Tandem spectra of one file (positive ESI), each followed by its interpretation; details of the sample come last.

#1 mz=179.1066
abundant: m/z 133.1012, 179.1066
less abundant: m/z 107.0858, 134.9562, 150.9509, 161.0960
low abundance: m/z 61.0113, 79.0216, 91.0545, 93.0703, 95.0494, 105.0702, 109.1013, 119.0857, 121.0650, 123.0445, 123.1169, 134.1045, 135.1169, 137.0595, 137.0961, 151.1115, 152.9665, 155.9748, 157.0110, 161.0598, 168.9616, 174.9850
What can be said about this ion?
Unknown. RT 2.3 min.

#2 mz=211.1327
abundant: m/z 57.0341, 133.1010 [C10H13+ loss of C2H6O3], 151.1114 [C10H15O+ (piece *C1CCC(=O)C1CC=CCC)]
less abundant: m/z 69.0704 [C5H9+ (piece *CC=CCC)], 91.0545 [C7H7+], 93.0701 [C7H9+], 105.0697 [C8H9+], 137.0595 [C8H9O2+ loss of C4H10O], 147.1167 [C11H15+ loss of CH2O2 + H2O], 155.0700 [C8H11O3+ (piece *CC1C(=O)CCC1CC(=O)O)], 193.1221 [C12H17O2+ loss of H2O]
low abundance: m/z 67.0550 [C5H7+], 81.0702 [C6H9+], 83.0494 [C5H7O+], 83.0858 [C6H11+], 85.0651 [C5H9O+], 95.0495 [C6H7O+], 107.0855 [C8H11+], 109.0649 [C7H9O+], 109.1012 [C8H13+], 119.0858 [C9H11+ loss of C3H8O3], 131.0851 [C10H11+ loss of C2H8O3], 134.1041, 151.0749 [C9H11O2+ loss of C3H8O], 152.1149, 165.1270 [C11H17O+ loss of CH2O2], 175.1107, 211.1323 [precursor]
Which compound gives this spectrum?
C12H18O3, seen as [M+H]+. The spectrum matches Jasmonic acid, C1(CC=CCC)C(=O)CCC1CC(=O)O (MSI level 2). RT 3.3 min.

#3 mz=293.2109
abundant: m/z 67.0548 [C5H7+], 81.0703 [C6H9+], 93.0702 [C7H9+], 95.0492 [C6H7O+], 95.0859 [C7H11+], 105.0701 [C8H9+], 107.0858 [C8H11+], 109.1013 [C8H13+], 119.0855 [C9H11+], 121.1012, 133.1013 [C10H13+], 149.0958 [C10H13O+], 275.1998 [C18H27O2+ loss of H2O]
less abundant: m/z 55.0549 [C4H7+], 69.0705 [C5H9+], 79.0547 [C6H7+], 83.0858 [C6H11+], 91.0547 [C7H7+], 97.0650 [C6H9O+], 97.1016 [C7H13+], 109.0652 [C7H9O+], 123.0806 [C8H11O+], 125.0961 [C8H13O+], 131.0853 [C10H11+], 137.0959 [C9H13O+], 145.1009 [C11H13+], 147.1169 [C11H15+], 151.1114 [C10H15O+]
Identity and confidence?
C18H30O4, seen as [M+H-H2O]+: FA 18:3;O2. RT 3.4 min.

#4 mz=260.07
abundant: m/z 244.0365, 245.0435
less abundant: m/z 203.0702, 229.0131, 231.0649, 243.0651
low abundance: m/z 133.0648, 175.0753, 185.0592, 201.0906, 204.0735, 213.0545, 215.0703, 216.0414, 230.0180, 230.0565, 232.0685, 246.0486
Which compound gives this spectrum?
Unknown. RT 3.6 min.

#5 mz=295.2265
abundant: m/z 67.0548 [C5H7+], 69.0704 [C5H9+], 71.0861 [C5H11+], 79.0546 [C6H7+], 81.0703 [C6H9+], 83.0860 [C6H11+], 93.0702 [C7H9+], 95.0858 [C7H11+], 97.1016 [C7H13+], 107.0858 [C8H11+], 109.1014 [C8H13+], 111.0807, 137.0962 [C9H13O+], 151.1115 [C10H15O+]
less abundant: m/z 55.0185, 55.0549 [C4H7+], 91.0546 [C7H7+], 97.0651 [C6H9O+], 105.0698 [C8H9+], 119.0856 [C9H11+], 121.1013, 123.0804 [C8H11O+], 125.0962 [C8H13O+], 133.1011 [C10H13+], 135.1169 [C10H15+], 147.1167 [C11H15+], 165.1271 [C11H17O+], 277.2149
Annotation?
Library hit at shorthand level: FA 18:3;O | C18H30O3 | [M+H]+. RT 3.6 min.

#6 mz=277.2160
abundant: m/z 67.0549 [C5H7+], 79.0547 [C6H7+], 81.0703 [C6H9+], 93.0702 [C7H9+], 95.0859 [C7H11+], 107.0857 [C8H11+], 135.1168 [C10H15+], 277.2159 [precursor]
less abundant: m/z 55.0549 [C4H7+], 69.0705 [C5H9+], 71.0861 [C5H11+], 83.0858 [C6H11+], 91.0544 [C7H7+], 99.0808 [C6H11O+], 105.0701 [C8H9+], 109.1014 [C8H13+], 119.0856 [C9H11+], 121.1012, 131.0853 [C10H11+], 133.1011 [C10H13+], 147.1166 [C11H15+], 149.1324 [C11H17+], 151.1118 [C10H15O+], 161.1327 [C12H17+], 201.0394, 223.0699
low abundance: m/z 95.0494 [C6H7O+], 192.0342
What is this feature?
C18H28O2, seen as [M+H]+: FA 18:4. Co-elutes with scan 5, which gives this ion as a fragment: possibly formed in the source. RT 3.6 min.

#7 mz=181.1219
abundant: m/z 181.1220 [precursor]
less abundant: m/z 107.0857 [C8H11+ loss of C3H6O2], 135.1167 [C10H15+ loss of CH2O2], 163.1115 [C11H15O+ loss of H2O]
low abundance: m/z 79.0546 [C6H7+], 81.0701 [C6H9+], 93.0702 [C7H9+ loss of C4H8O2], 95.0857 [C7H11+ loss of C4H6O2], 97.0650 [C6H9O+ loss of C5H8O], 116.9717, 119.0857 [C9H11+ loss of C2H6O2], 121.0650 [C8H9O+ loss of C3H8O], 121.1012, 123.0805 [C8H11O+ loss of C3H6O], 125.0594 [C7H9O2+ loss of C4H8], 136.1203, 139.0753 [C8H11O2+ loss of C3H6], 145.1009 [C11H13+ loss of 2 H2O], 153.1269 [C10H17O+ loss of CO], 174.9846
What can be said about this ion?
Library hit: Dihydroactinidiolide; C11H16O2; [M+H]+; CC1(C)CCCC2(C)OC(=O)C=C12. RT 3.7 min.

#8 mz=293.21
abundant: m/z 67.0547 [C5H7+], 69.0704 [C5H9+], 81.0703 [C6H9+], 93.0701 [C7H9+], 95.0494 [C6H7O+], 95.0857 [C7H11+], 107.0857 [C8H11+], 119.0856 [C9H11+], 121.1012, 137.0957 [C9H13O+]
less abundant: m/z 55.0547 [C4H7+], 79.0548 [C6H7+], 91.0545 [C7H7+], 97.0650 [C6H9O+], 97.1013 [C7H13+], 105.0699 [C8H9+], 109.0649 [C7H9O+], 109.1013 [C8H13+], 131.0853 [C10H11+], 133.1011 [C10H13+], 145.1008 [C11H13+], 147.1165 [C11H15+], 149.0956 [C10H13O+], 150.9507, 151.1115 [C10H15O+], 163.1115 [C11H15O+], 275.2010 [C18H27O2+ loss of H2O], 293.2100 [precursor]
What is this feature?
C18H30O4, seen as [M+H-H2O]+: FA 18:3;O2. The places of the oxygens and of any double bond are not determined. RT 4.2 min.

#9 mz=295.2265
abundant: m/z 55.0549 [C4H7+], 67.0547 [C5H7+], 81.0703 [C6H9+], 83.0860 [C6H11+], 93.0702 [C7H9+], 95.0858 [C7H11+], 107.0858 [C8H11+], 111.0806, 165.1273 [C11H17O+], 277.2161 [C18H29O2+ loss of H2O]
less abundant: m/z 55.0185, 69.0704 [C5H9+], 71.0860 [C5H11+], 79.0547 [C6H7+], 83.0494 [C5H7O+], 85.1015 [C6H13+], 91.0546 [C7H7+], 97.1014 [C7H13+], 105.0701 [C8H9+], 109.1014 [C8H13+], 113.0963 [C7H13O+], 119.0857 [C9H11+], 121.1012, 133.1010 [C10H13+], 135.1167 [C10H15+], 137.0958 [C9H13O+], 147.1167 [C11H15+], 151.1119 [C10H15O+]
Annotation?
Lipid FA 18:3;O (C18H30O3, [M+H]+), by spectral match. RT 4.2 min.

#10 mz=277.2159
abundant: m/z 67.0547 [C5H7+], 79.0546 [C6H7+], 81.0703 [C6H9+], 93.0702 [C7H9+], 95.0858 [C7H11+], 107.0857 [C8H11+], 121.1012, 277.2154 [precursor]
less abundant: m/z 55.0185 [C3H3O+], 55.0548 [C4H7+], 57.0707 [C4H9+], 63.9248, 69.0704 [C5H9+], 83.0860 [C6H11+], 91.0546 [C7H7+], 105.0701 [C8H9+], 109.1014 [C8H13+], 111.0804 [C7H11O+], 119.0854 [C9H11+], 133.1012 [C10H13+], 135.1167 [C10H15+], 137.0958, 147.1168 [C11H15+], 149.1323 [C11H17+], 161.1318 [C12H17+], 235.1684
low abundance: m/z 97.1015, 165.1272 [C11H17O+]
Annotation?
FA 18:4, C18H28O2, [M+H]+ (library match). RT 4.5 min.

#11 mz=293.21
abundant: m/z 95.0494 [C6H7O+], 151.1115
less abundant: m/z 55.0549 [C4H7+], 67.0549 [C5H7+], 69.0704 [C5H9+], 79.0548 [C6H7+], 81.0704 [C6H9+], 83.0861 [C6H11+], 91.0547 [C7H7+], 93.0704 [C7H9+], 95.0859 [C7H11+], 97.1016 [C7H13+], 105.0702 [C8H9+], 107.0860 [C8H11+], 109.1017 [C8H13+], 119.0857 [C9H11+], 121.1014, 131.0855 [C10H11+], 133.1013 [C10H13+], 137.0962 [C9H13O+], 145.1012 [C11H13+], 149.0963 [C10H13O+], 163.1116 [C11H15O+], 177.1276 [C12H17O+], 223.1331 [C13H19O3+ loss of C5H10], 293.2118 [precursor]
low abundance: m/z 109.0649 [C7H9O+], 123.0808 [C8H11O+]
Which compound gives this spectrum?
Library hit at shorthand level: FA 18:3;O2 | C18H30O4 | [M+H-H2O]+. RT 4.6 min.

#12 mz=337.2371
abundant: m/z 79.0546 [C6H7+], 81.0703 [C6H9+], 93.0702 [C7H9+], 95.0858 [C7H11+], 107.0857 [C8H11+], 121.1012
less abundant: m/z 55.0548 [C4H7+], 67.0548 [C5H7+], 69.0704 [C5H9+], 83.0860 [C6H11+], 91.0545 [C7H7+], 105.0702 [C8H9+], 109.1014 [C8H13+], 119.0857 [C9H11+], 133.1010 [C10H13+], 135.1167 [C10H15+]
low abundance: m/z 57.0341, 97.0652 [C6H9O+], 97.1012 [C7H13+], 111.0807, 117.0701 [C9H9+], 123.1171 [C9H15+], 131.0853 [C10H11+], 145.1013 [C11H13+], 147.1164 [C11H15+], 149.1323 [C11H17+], 159.1164, 277.2160
Annotation?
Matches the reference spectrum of Prostaglandin H1. Formula C20H34O5, ion [M+H-H2O]+, structure CCCCCC(O)C=CC1C2CC(OO2)C1CCCCCCC(=O)O. RT 5.1 min.

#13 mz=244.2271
abundant: m/z 62.0607 [C2H8NO+]
less abundant: m/z 57.0706 [C4H9+]
low abundance: m/z 71.0861 [C5H11+], 81.0703 [C6H9+], 85.1016, 95.0858 [C7H11+], 109.1012 [C8H13+], 226.2162 [C14H28NO+ loss of H2O], 227.2004 [C14H27O2+ loss of NH3]
What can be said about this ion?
C14H29NO2, seen as [M+H]+. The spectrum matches N-lauroylethanolamine, CCCCCCCCCCCC(=O)NCCO (MSI level 2). The spectrum does not place double bonds or branches. RT 5.1 min.

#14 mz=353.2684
abundant: m/z 67.0547 [C5H7+], 81.0702 [C6H9+], 93.0701 [C7H9+], 95.0858 [C7H11+], 107.0857 [C8H11+], 121.1010
less abundant: m/z 69.0705 [C5H9+], 79.0546 [C6H7+], 83.0857 [C6H11+], 91.0545 [C7H7+], 105.0702 [C8H9+], 109.1012 [C8H13+], 119.0854 [C9H11+], 123.1168 [C9H15+], 131.0851 [C10H11+], 133.1009 [C10H13+], 135.1164 [C10H15+], 145.1012 [C11H13+], 147.1160, 149.1323 [C11H17+], 159.1167 [C12H15+], 161.1323 [C12H17+], 163.1483 [C12H19+], 173.1325 [C13H17+], 187.1480 [C14H19+], 243.2092, 261.2209 [C18H29O+ loss of C3H8O3]
low abundance: m/z 55.0547 [C4H7+]
Annotation?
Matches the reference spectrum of MG 18:3: C21H36O4, ion [M+H]+. RT 5.3 min.

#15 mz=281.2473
abundant: m/z 57.0705 [C4H9+], 67.0548 [C5H7+], 69.0704 [C5H9+], 71.0861 [C5H11+], 81.0703 [C6H9+], 83.0860 [C6H11+], 95.0859 [C7H11+], 109.1013 [C8H13+]
less abundant: m/z 55.0549 [C4H7+], 85.1015, 93.0701 [C7H9+], 97.1014 [C7H13+], 107.0856 [C8H11+], 119.0857 [C9H11+], 121.1011, 123.1168 [C9H15+], 133.1012 [C10H13+], 147.1167 [C11H15+], 211.1116
low abundance: m/z 79.0548 [C6H7+], 91.0542 [C7H7+], 96.0891, 105.0700 [C8H9+], 111.1170 [C8H15+], 135.1169 [C10H15+], 137.1321 [C10H17+], 161.1325, 225.1271
What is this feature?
FA 18:2, C18H32O2, [M+H]+ (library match). RT 5.4 min.

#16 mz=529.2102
abundant: m/z 238.1225 [C16H16NO+], 292.0942 [C16H15NNaO3+]
less abundant: m/z 105.0338 [C7H5O+], 117.0700 [C9H9+], 122.0603 [C7H8NO+]
low abundance: m/z 142.0625, 239.1253, 260.1033, 293.0972
Annotation?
C32H30N2O4, [M+Na]+: Asperphenamate or an isomer (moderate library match). O=C(NC(COC(=O)C(Cc1ccccc1)NC(=O)c1ccccc1)Cc1ccccc1)c1ccccc1. RT 5.4 min.

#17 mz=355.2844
abundant: m/z 67.0549, 81.0704 [C6H9+], 95.0859 [C7H11+], 109.1015 [C8H13+]
less abundant: m/z 55.0549, 57.0707, 69.0705, 79.0547 [C6H7+], 83.0860 [C6H11+], 93.0702 [C7H9+], 97.1016 [C7H13+], 107.0858 [C8H11+], 119.0857 [C9H11+], 121.1014, 123.1170 [C9H15+], 133.1012 [C10H13+], 135.1167 [C10H15+], 147.1168 [C11H15+], 149.1327 [C11H17+], 161.1324 [C12H17+], 163.1481 [C12H19+], 175.1477 [C13H19+], 245.2265 [C18H29+], 263.2364 [C18H31O+ loss of C3H8O3]
low abundance: m/z 105.0704 [C8H9+], 137.1329 [C10H17+], 189.1640 [C14H21+], 191.0009
Which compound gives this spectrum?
Level 3: C21H38O4 | [M+H]+ | MG 18:2 or isomer. RT 5.6 min.

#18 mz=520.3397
abundant: m/z 104.1072 [C5H14NO+], 184.0731 [C5H15NO4P+]
less abundant: m/z 86.0968 [C5H12N+]
low abundance: m/z 60.0814 [C3H10N+], 124.9998 [C2H6O4P+]
What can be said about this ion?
Lipid: LPC 18:2 (C26H50NO7P, [M+H]+). Double-bond position and branching are not determined. RT 5.7 min.

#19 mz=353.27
abundant: m/z 67.0548 [C5H7+], 81.0703 [C6H9+], 93.0702 [C7H9+], 95.0858 [C7H11+], 107.0857 [C8H11+], 109.1014 [C8H13+], 121.1012
less abundant: m/z 69.0705 [C5H9+], 79.0547 [C6H7+], 105.0702 [C8H9+], 119.0856 [C9H11+], 123.1169 [C9H15+], 131.0855 [C10H11+], 133.1012 [C10H13+], 135.1167 [C10H15+], 145.1007 [C11H13+], 147.1167 [C11H15+], 149.1323 [C11H17+], 159.1166 [C12H15+], 163.1478 [C12H19+], 169.0158, 173.1324 [C13H17+], 174.9896, 187.1478 [C14H19+], 189.0054, 261.2209 [C18H29O+ loss of C3H8O3]
low abundance: m/z 83.0859 [C6H11+], 243.2108 [C18H27+]
What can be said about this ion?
MG 18:3, C21H36O4, [M+H]+ (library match). RT 5.7 min.

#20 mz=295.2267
abundant: m/z 67.0548 [C5H7+], 69.0704 [C5H9+], 79.0546 [C6H7+], 81.0338 [C5H5O+], 81.0703 [C6H9+], 93.0702 [C7H9+], 95.0494 [C6H7O+], 95.0858 [C7H11+], 107.0858 [C8H11+], 109.1013 [C8H13+], 133.1009 [C10H13+], 151.1117 [C10H15O+]
less abundant: m/z 55.0549 [C4H7+], 57.0704 [C4H9+], 71.0859 [C5H11+], 83.0496 [C5H7O+], 83.0859 [C6H11+], 91.0544 [C7H7+], 97.1013 [C7H13+], 105.0702 [C8H9+], 119.0855 [C9H11+], 121.1011, 135.1166 [C10H15+], 147.1168 [C11H15+], 149.1321 [C11H17+], 161.1320 [C12H17+], 165.1271 [C11H17O+], 277.2170 [C18H29O2+ loss of H2O]
What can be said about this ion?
[M+H]+ of FA 18:3;O, C18H30O3; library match, given at the level the spectrum supports. RT 6.1 min.

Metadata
Source: Euphorbiaceae
MS platform: Q-Exactive Plus
Preparation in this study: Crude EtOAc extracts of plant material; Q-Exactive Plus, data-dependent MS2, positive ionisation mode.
Run details: setting: New Caledonia; method: Q-Exactive Plus, ddMS2, positive mode; material: plant crude extract; extract: ethyl acetate
Dataset: New Caledonian Euphorbiaceae part1
